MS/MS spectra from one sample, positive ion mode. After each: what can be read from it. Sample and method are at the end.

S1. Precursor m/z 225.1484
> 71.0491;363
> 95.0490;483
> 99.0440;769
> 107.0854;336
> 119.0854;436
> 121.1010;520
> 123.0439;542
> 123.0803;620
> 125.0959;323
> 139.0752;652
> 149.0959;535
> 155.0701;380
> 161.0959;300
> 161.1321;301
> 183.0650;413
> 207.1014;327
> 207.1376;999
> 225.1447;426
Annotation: The ion is C13H21O3+. It comes off at 2.8 min.
Peak formulas, by exact mass: m/z 207.1376 C13H19O2+ (loss of H2O) | m/z 161.1321 C12H17+ (loss of CH2O2 + H2O) | m/z 161.0959 C11H13O+ (loss of C2H8O2) | m/z 155.0701 C8H11O3+ (loss of C5H10) | m/z 149.0959 C10H13O+ (loss of C3H8O2) | m/z 139.0752 C8H11O2+ (loss of C5H10O) | m/z 125.0959 C8H13O+ | m/z 123.0803 C8H11O+ | m/z 123.0439 C7H7O2+ | m/z 121.1010 C9H13+ | m/z 119.0854 C9H11+ | m/z 107.0854 C8H11+ | m/z 99.0440 C5H7O2+ | m/z 95.0490 C6H7O+ | m/z 71.0491 C4H7O+

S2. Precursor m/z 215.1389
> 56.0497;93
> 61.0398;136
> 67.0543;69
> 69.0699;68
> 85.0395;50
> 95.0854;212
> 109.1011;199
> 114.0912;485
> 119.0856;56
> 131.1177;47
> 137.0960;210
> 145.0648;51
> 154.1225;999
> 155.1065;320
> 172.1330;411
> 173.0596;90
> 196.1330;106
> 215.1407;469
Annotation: C10H19N2O3+; most likely C10H18N2O3 as [M+H]+. No structure assigned. It comes off at 2.8 min.
Peak formulas, by exact mass: m/z 215.1407 precursor | m/z 172.1330 C9H18NO2+ (loss of HNCO) | m/z 155.1065 C9H15O2+ (loss of CH4N2O) | m/z 154.1225 C9H16NO+ (loss of CH3NO2) | m/z 137.0960 C9H13O+ (loss of CH6N2O2) | m/z 131.1177 C6H15N2O+ (loss of C4H4O2) | m/z 119.0856 C9H11+ (loss of CH8N2O3) | m/z 114.0912 C6H12NO+ | m/z 109.1011 C8H13+ | m/z 95.0854 C7H11+ | m/z 85.0395 C3H5N2O+ | m/z 69.0699 C5H9+ | m/z 67.0543 C5H7+ | m/z 56.0497 C3H6N+

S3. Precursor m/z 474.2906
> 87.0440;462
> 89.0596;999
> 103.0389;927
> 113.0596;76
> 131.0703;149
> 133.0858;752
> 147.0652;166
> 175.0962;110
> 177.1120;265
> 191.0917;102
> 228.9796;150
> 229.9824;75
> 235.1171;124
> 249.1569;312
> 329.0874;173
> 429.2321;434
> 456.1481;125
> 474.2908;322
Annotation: The ion is C20H44NO11+. It comes off at 2.9 min.
Peak formulas, by exact mass: m/z 474.2908 precursor | m/z 429.2321 C18H37O11+ (loss of C2H7N) | m/z 235.1171 C10H19O6+ | m/z 191.0917 C8H15O5+ | m/z 177.1120 C8H17O4+ | m/z 175.0962 C8H15O4+ | m/z 147.0652 C6H11O4+ | m/z 133.0858 C6H13O3+ | m/z 131.0703 C6H11O3+ | m/z 113.0596 C6H9O2+ | m/z 103.0389 C4H7O3+ | m/z 89.0596 C4H9O2+ | m/z 87.0440 C4H7O2+

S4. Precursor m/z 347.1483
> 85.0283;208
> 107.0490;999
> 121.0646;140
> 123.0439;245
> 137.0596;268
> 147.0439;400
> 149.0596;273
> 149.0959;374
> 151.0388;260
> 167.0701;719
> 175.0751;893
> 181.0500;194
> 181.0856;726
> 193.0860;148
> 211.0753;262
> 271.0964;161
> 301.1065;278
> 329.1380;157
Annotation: The ion is C19H23O6+. It comes off at 2.8 min.
Peak formulas, by exact mass: m/z 329.1380 C19H21O5+ (loss of H2O) | m/z 301.1065 C17H17O5+ (loss of C2H6O) | m/z 271.0964 C16H15O4+ (loss of C3H8O2) | m/z 211.0753 C14H11O2+ | m/z 193.0860 C11H13O3+ | m/z 181.0856 C10H13O3+ | m/z 181.0500 C9H9O4+ | m/z 175.0751 C11H11O2+ | m/z 167.0701 C9H11O3+ | m/z 151.0388 C8H7O3+ | m/z 149.0959 C10H13O+ | m/z 149.0596 C9H9O2+ | m/z 147.0439 C9H7O2+ | m/z 137.0596 C8H9O2+ | m/z 123.0439 C7H7O2+ | m/z 121.0646 C8H9O+ | m/z 107.0490 C7H7O+ | m/z 85.0283 C4H5O2+

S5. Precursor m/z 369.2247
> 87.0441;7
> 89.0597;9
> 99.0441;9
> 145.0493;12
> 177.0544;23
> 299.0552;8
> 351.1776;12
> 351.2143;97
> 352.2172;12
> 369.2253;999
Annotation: C18H34NaO6+; most likely C18H34O6 as [M+Na]+. No structure assigned. It comes off at 2.9 min.
Peak formulas, by exact mass: m/z 369.2253 precursor | m/z 351.2143 C18H32NaO5+ (loss of H2O) | m/z 145.0493 C6H9O4+ | m/z 99.0441 C5H7O2+ | m/z 89.0597 C4H9O2+ | m/z 87.0441 C4H7O2+
Structure candidates for C18H34O6 [M+Na]+, most likely first: Phloionic acid, O=C(O)CCCCCCCC(O)C(O)CCCCCCCC(=O)O: 14% | 13-(2,3-dihydroxycyclopentyl)-6,7-dihydroxytridecanoic acid, O=C(O)CCCCC(O)C(O)CCCCCCC1CCC(O)C1O: 3% | not listed: 83%

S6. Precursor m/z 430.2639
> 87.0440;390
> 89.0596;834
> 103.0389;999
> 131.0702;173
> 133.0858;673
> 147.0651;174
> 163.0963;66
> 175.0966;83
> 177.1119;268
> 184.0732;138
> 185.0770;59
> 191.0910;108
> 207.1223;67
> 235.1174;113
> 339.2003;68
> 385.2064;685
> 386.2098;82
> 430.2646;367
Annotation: C18H40NO10+; most likely C18H36O10 as [M+NH4]+. No structure assigned. It comes off at 2.7 min.
Peak formulas, by exact mass: m/z 430.2646 precursor | m/z 385.2064 C16H33O10+ (loss of C2H7N) | m/z 339.2003 C15H31O8+ (loss of C3H9NO2) | m/z 235.1174 C10H19O6+ | m/z 207.1223 C9H19O5+ | m/z 191.0910 C8H15O5+ | m/z 184.0732 C9H12O4+• | m/z 177.1119 C8H17O4+ | m/z 175.0966 C8H15O4+ | m/z 163.0963 C7H15O4+ | m/z 147.0651 C6H11O4+ | m/z 133.0858 C6H13O3+ | m/z 131.0702 C6H11O3+ | m/z 103.0389 C4H7O3+ | m/z 89.0596 C4H9O2+ | m/z 87.0440 C4H7O2+
Structure candidates for C18H36O10 [M+NH4]+, most likely first: CCOC(=O)COCCOCCOCCOCCOCCOCCOCCO: 35% | COC(=O)CCOCCOCCOCCOCCOCCOCCOCCO: 13% | not listed: 52%

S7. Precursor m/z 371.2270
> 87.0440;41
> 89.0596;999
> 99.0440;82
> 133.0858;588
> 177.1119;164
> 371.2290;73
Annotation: The ion is C16H35O9+. Likely class: Organooxygen compounds. It comes off at 2.7 min.
Peak formulas, by exact mass: m/z 371.2290 precursor | m/z 177.1119 C8H17O4+ | m/z 133.0858 C6H13O3+ | m/z 99.0440 C5H7O2+ | m/z 89.0596 C4H9O2+ | m/z 87.0440 C4H7O2+

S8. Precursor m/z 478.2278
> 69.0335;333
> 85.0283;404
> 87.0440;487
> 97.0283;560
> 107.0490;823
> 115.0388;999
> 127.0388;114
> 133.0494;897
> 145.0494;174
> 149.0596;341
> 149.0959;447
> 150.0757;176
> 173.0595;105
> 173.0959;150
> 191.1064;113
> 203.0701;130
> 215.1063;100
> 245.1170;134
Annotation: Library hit: CC(CCc1ccc(O)cc1)OC1OC(COC2OCC(O)(CO)C2O)C(O)C(O)C1O; C21H32O11; [M+NH4]+. No standard was run, so an isomer is possible. (Lipids and lipid-like molecules > Fatty Acyls). It comes off at 2.8 min.
Peak formulas, by exact mass: m/z 245.1170 C15H17O3+ | m/z 215.1063 C14H15O2+ | m/z 203.0701 C12H11O3+ | m/z 191.1064 C12H15O2+ | m/z 173.0959 C12H13O+ | m/z 173.0595 C11H9O2+ | m/z 150.0757 C5H12NO4+ | m/z 149.0959 C10H13O+ | m/z 149.0596 C9H9O2+ | m/z 145.0494 C6H9O4+ | m/z 133.0494 C5H9O4+ | m/z 127.0388 C6H7O3+ | m/z 115.0388 C5H7O3+ | m/z 107.0490 C7H7O+ | m/z 97.0283 C5H5O2+ | m/z 87.0440 C4H7O2+ | m/z 85.0283 C4H5O2+ | m/z 69.0335 C4H5O+

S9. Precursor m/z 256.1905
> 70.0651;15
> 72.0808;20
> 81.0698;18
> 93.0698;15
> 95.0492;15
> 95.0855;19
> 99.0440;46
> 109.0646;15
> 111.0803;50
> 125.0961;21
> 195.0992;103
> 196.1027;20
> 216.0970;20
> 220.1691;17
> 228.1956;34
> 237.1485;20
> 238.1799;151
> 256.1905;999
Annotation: The ion is C14H26NO3+. It comes off at 2.8 min.
Peak formulas, by exact mass: m/z 256.1905 precursor | m/z 238.1799 C14H24NO2+ (loss of H2O) | m/z 228.1956 C13H26NO2+ (loss of CO) | m/z 220.1691 C14H22NO+ (loss of 2 H2O) | m/z 125.0961 C8H13O+ | m/z 111.0803 C7H11O+ | m/z 109.0646 C7H9O+ | m/z 99.0440 C5H7O2+ | m/z 95.0855 C7H11+ | m/z 95.0492 C6H7O+ | m/z 93.0698 C7H9+ | m/z 81.0698 C6H9+ | m/z 72.0808 C4H10N+ | m/z 70.0651 C4H8N+

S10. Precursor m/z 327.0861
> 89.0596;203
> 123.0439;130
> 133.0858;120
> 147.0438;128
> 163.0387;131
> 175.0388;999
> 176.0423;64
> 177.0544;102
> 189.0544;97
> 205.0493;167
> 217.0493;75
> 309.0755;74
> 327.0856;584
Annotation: The ion is C18H15O6+. Likely class: Flavonoids. It comes off at 2.9 min.
Peak formulas, by exact mass: m/z 327.0856 precursor | m/z 309.0755 C18H13O5+ (loss of H2O) | m/z 217.0493 C12H9O4+ | m/z 205.0493 C11H9O4+ | m/z 189.0544 C11H9O3+ | m/z 177.0544 C10H9O3+ | m/z 175.0388 C10H7O3+ | m/z 163.0387 C9H7O3+ | m/z 147.0438 C9H7O2+ | m/z 123.0439 C7H7O2+

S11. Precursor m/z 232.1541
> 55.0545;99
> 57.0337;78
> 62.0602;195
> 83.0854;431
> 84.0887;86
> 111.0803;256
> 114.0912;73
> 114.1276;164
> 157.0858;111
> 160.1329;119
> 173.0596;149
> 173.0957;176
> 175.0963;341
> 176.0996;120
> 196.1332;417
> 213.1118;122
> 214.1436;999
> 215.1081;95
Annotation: The ion is C11H22NO4+. It comes off at 2.8 min.
Peak formulas, by exact mass: m/z 214.1436 C11H20NO3+ (loss of H2O) | m/z 196.1332 C11H18NO2+ (loss of 2 H2O) | m/z 175.0963 C8H15O4+ (loss of C3H7N) | m/z 160.1329 C8H18NO2+ (loss of C3H4O2) | m/z 157.0858 C8H13O3+ (loss of C3H9NO) | m/z 114.1276 C7H16N+ | m/z 114.0912 C6H12NO+ | m/z 111.0803 C7H11O+ | m/z 83.0854 C6H11+ | m/z 62.0602 C2H8NO+ | m/z 57.0337 C3H5O+ | m/z 55.0545 C4H7+

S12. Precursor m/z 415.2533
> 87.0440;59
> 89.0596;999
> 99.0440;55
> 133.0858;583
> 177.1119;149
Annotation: Tentative: Nonaethylene glycol (C18H38O10, [M+H]+), OCCOCCOCCOCCOCCOCCOCCOCCOCCO, or a close isomer. Class: Organic oxygen compounds / Organooxygen compounds. It comes off at 2.8 min.
Peak formulas, by exact mass: m/z 177.1119 C8H17O4+ | m/z 133.0858 C6H13O3+ | m/z 89.0596 C4H9O2+ | m/z 87.0440 C4H7O2+

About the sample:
Source given for the study: built environment
Acquired on: Q Exactive
Preparation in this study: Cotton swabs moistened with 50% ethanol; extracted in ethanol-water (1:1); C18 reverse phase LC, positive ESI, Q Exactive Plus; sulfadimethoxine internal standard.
This injection: material: vinyl surface swab; method: C18 positive ESI Q Exactive Plus; extract: 50% ethanol; surface location: floor_addIfOfficeOrLab; setting: office building
Data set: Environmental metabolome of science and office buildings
